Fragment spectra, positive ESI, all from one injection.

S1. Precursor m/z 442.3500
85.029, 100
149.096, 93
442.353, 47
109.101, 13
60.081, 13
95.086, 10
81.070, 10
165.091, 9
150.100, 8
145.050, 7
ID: CAR 18:1;O, C25H47NO5, [M+H]+; acylcarnitine by its class-specific fragments. RT 5.1 min.
Fragment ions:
60.081 C3H10N+
81.070 C6H9+
85.029 C4H5O2+
95.086 C7H11+
109.101 C8H13+
145.050 C6H9O4+
149.096 C10H13O+
165.091 C10H13O2+
442.353 C25H48NO5+ precursor

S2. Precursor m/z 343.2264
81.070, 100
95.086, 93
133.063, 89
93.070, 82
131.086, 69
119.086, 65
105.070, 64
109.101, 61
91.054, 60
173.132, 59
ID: The ion is C22H31O3+. RT 5.1 min.
Chance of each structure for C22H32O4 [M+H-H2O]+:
Iloprost, CC#CCC(C)C(O)C=CC1C(O)CC2CC(=CCCCC(=O)O)CC21 0.18
none of these 0.82
Fragment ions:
81.070 C6H9+
91.054 C7H7+
93.070 C7H9+
95.086 C7H11+
105.070 C8H9+
109.101 C8H13+
119.086 C9H11+
131.086 C10H11+
173.132 C13H17+

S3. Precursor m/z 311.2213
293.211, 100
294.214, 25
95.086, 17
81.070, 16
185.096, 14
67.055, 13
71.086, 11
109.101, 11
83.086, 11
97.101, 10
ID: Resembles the [M+H-H2O]+ spectrum of FA 18:1;O2 (m/z 297.2424); the precursor differs by +O -H2. Ion formula C18H31O4+. Treat the relationship as a lead only. RT 5.1 min.
Fragment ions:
67.055 C5H7+
71.086 C5H11+
81.070 C6H9+
83.086 C6H11+
95.086 C7H11+
97.101 C7H13+
109.101 C8H13+
293.211 C18H29O3+ loss of H2O

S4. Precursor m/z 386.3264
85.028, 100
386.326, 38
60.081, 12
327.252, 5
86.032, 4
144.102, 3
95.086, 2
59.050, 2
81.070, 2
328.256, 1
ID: CAR 15:0, C22H43NO4, [M+H]+; acylcarnitine by its class-specific fragments. RT 5.1 min.
Fragment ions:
60.081 C3H10N+
85.028 C4H5O2+
327.252 C19H35O4+ loss of C3H9N
386.326 C22H44NO4+ precursor

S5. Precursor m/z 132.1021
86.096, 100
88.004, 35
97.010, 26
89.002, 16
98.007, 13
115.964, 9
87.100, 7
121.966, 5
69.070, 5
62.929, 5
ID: Ion C6H14NO2+, likely [M+H]+ of C6H13NO2; structure open. RT 5.1 min.
Chance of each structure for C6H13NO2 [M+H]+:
Leucine, CC(C)CC(N)C(=O)O 0.13
Isoleucine, CCC(C)C(N)C(=O)O 0.06
Norleucine, CCCCC(N)C(=O)O 0.04
none of these 0.77
Fragment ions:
69.070 C5H9+ loss of CH5NO2
86.096 C5H12N+ loss of CH2O2

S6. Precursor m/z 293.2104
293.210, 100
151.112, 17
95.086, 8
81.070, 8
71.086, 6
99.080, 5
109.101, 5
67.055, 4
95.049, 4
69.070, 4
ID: The ion is C18H29O3+. RT 5.1 min.
Fragment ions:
67.055 C5H7+
69.070 C5H9+
71.086 C5H11+
81.070 C6H9+
95.049 C6H7O+
95.086 C7H11+
99.080 C6H11O+
109.101 C8H13+
151.112 C10H15O+
293.210 C18H29O3+ precursor

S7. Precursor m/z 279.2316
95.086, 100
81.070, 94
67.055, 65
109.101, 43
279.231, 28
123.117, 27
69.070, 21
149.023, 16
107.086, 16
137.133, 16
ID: The ion is C18H31O2+. Likely class: Fatty Acyls. RT 5.1 min.
Fragment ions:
67.055 C5H7+
69.070 C5H9+
81.070 C6H9+
95.086 C7H11+
107.086 C8H11+
109.101 C8H13+
123.117 C9H15+
137.133 C10H17+
279.231 C18H31O2+ precursor

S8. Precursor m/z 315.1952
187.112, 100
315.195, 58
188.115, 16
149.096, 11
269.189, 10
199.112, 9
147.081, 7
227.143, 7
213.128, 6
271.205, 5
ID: Tentative: 1,4a-dimethyl-9-oxo-7-propan-2-yl-3,4,10,10a-tetrahydro-2H-phenanthrene-1-carboxylic acid (C20H26O3, [M+H]+), CC(C)c1ccc2c(c1)C(=O)CC1C(C)(C(=O)O)CCCC21C, or a close isomer. Compound class: Lipids and lipid-like molecules / Prenol lipids. RT 5.1 min.
Fragment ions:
147.081 C10H11O+
187.112 C13H15O+
199.112 C14H15O+
213.128 C15H17O+
227.143 C16H19O+ loss of C4H8O2
269.189 C19H25O+ loss of CH2O2
271.205 C19H27O+ loss of CO2
315.195 C20H27O3+ precursor

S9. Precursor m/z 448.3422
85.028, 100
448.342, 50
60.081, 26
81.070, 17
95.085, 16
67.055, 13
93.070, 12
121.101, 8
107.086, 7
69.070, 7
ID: C27H45NO4, seen as [M+H]+: CAR 20:4. RT 5.2 min.
Fragment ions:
60.081 C3H10N+
67.055 C5H7+
69.070 C5H9+
81.070 C6H9+
85.028 C4H5O2+
93.070 C7H9+
95.085 C7H11+
107.086 C8H11+
121.101 C9H13+
448.342 C27H46NO4+ precursor

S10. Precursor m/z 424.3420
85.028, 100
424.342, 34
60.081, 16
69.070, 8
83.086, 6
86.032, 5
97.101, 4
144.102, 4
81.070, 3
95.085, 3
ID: The ion is C25H46NO4+. Likely class: Fatty Acyls. RT 5.2 min.
Fragment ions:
60.081 C3H10N+
69.070 C5H9+
83.086 C6H11+
85.028 C4H5O2+
424.342 C25H46NO4+ precursor

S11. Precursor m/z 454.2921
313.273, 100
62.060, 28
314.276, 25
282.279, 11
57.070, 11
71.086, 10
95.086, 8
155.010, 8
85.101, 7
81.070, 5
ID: [M+H]+ of LPE 16:0, C21H44NO7P (rule-based lipid annotation). Branching and the place of the chain on the backbone are not determined. RT 5.2 min.
Fragment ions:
57.070 C4H9+
62.060 C2H8NO+
71.086 C5H11+
81.070 C6H9+
85.101 C6H13+
95.086 C7H11+
155.010 C3H8O5P+
282.279 C18H36NO+
313.273 C19H37O3+

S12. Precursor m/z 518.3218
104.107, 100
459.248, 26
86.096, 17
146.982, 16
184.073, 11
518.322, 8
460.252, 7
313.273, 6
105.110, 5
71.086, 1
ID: LPC 16:0, C24H50NO7P, [M+Na]+ (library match). The spectrum gives chain length, not branching or attachment site. Class: lysophosphatidylcholine. RT 5.2 min.
Fragment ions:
71.086 C5H11+
86.096 C5H12N+
104.107 C5H14NO+
146.982 C2H5NaO4P+
313.273 C19H37O3+
459.248 C21H41NaO7P+ loss of C3H9N
518.322 C24H50NNaO7P+ precursor

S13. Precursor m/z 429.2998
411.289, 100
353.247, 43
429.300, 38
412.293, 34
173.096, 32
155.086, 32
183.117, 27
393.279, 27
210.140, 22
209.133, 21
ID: The ion is C27H41O4+. Likely class: Steroids and steroid derivatives. RT 5.2 min.
Fragment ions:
155.086 C12H11+
173.096 C12H13O+
183.117 C14H15+
209.133 C16H17+
210.140 C16H18+•
353.247 C24H33O2+ loss of C3H8O2
393.279 C27H37O2+ loss of 2 H2O
411.289 C27H39O3+ loss of H2O
429.300 C27H41O4+ precursor

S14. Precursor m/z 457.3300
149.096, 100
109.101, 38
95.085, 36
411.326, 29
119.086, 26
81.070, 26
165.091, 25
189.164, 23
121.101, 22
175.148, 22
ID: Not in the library, but it fragments like Betulonic acid (C=C(C)C1CCC2(C(=O)O)CCC3(C)C(CCC4C5(C)CCC(=O)C(C)(C)C5CCC43C)C12) offset by +1.9793 = +O -CH2. Formula C29H44O4, [M+H]+. The scaffold is a hypothesis. RT 5.2 min.
Fragment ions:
81.070 C6H9+
95.085 C7H11+
109.101 C8H13+
119.086 C9H11+
121.101 C9H13+
149.096 C10H13O+
175.148 C13H19+
189.164 C14H21+
411.326 C28H43O2+ loss of CH2O2

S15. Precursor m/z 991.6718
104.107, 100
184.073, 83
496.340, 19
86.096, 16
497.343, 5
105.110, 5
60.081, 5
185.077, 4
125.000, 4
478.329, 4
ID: The ion is C48H101N2O14P2+. RT 5.2 min.
Fragment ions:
60.081 C3H10N+
86.096 C5H12N+
104.107 C5H14NO+
125.000 C2H6O4P+
184.073 C5H15NO4P+

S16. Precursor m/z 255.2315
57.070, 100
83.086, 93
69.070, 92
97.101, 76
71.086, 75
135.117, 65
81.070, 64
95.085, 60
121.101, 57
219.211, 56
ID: The ion is C16H31O2+. Likely class: Fatty Acyls. RT 5.2 min.
Fragment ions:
57.070 C4H9+
69.070 C5H9+
71.086 C5H11+
81.070 C6H9+
83.086 C6H11+
95.085 C7H11+
97.101 C7H13+
121.101 C9H13+
135.117 C10H15+
219.211 C16H27+ loss of 2 H2O

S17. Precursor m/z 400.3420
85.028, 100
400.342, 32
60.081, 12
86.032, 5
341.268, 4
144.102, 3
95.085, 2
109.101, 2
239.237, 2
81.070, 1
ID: The ion is C23H46NO4+. Likely class: Fatty Acyls. RT 5.2 min.
Fragment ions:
60.081 C3H10N+
85.028 C4H5O2+
341.268 C20H37O4+ loss of C3H9N
400.342 C23H46NO4+ precursor

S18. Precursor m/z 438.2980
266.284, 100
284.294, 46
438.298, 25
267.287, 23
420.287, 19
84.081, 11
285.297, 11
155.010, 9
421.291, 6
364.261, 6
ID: [M+H]+ of C21H44NO6P. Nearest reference: LPE O-16:1; the fit is partial. Double-bond position and branching are not determined. Belongs to ether lysophosphatidylethanolamine. RT 5.2 min.
Fragment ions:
84.081 C5H10N+
155.010 C3H8O5P+
266.284 C18H36N+
284.294 C18H38NO+
364.261 C18H39NO4P+ loss of C3H6O2
420.287 C21H43NO5P+ loss of H2O
438.298 C21H45NO6P+ precursor

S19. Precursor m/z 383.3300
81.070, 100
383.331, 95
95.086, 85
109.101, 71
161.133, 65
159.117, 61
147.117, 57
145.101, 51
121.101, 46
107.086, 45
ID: The ion is C27H43O+. Likely class: Steroids and steroid derivatives. RT 5.3 min.
Fragment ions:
81.070 C6H9+
95.086 C7H11+
107.086 C8H11+
109.101 C8H13+
121.101 C9H13+
145.101 C11H13+
147.117 C11H15+
159.117 C12H15+
161.133 C12H17+
383.331 C27H43O+ precursor

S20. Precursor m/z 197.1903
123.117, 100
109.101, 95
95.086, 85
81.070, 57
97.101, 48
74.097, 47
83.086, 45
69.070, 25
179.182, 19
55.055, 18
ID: The ion is C13H25O+. RT 5.3 min.
Fragment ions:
55.055 C4H7+
69.070 C5H9+
81.070 C6H9+
83.086 C6H11+
95.086 C7H11+
97.101 C7H13+
109.101 C8H13+ loss of C5H12O
123.117 C9H15+ loss of C4H10O

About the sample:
Organism or sample type: Mus musculus
MS platform: Q Exactive
Preparation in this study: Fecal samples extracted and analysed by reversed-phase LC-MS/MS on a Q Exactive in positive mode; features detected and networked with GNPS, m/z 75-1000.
Method: RPLC positive mode Q Exactive
Genotype: Ldlr knockout
Material: feces
Health: healthy
Medium: high-fat diet
Treatment: air (control)
Time: age 11.5 weeks
Project: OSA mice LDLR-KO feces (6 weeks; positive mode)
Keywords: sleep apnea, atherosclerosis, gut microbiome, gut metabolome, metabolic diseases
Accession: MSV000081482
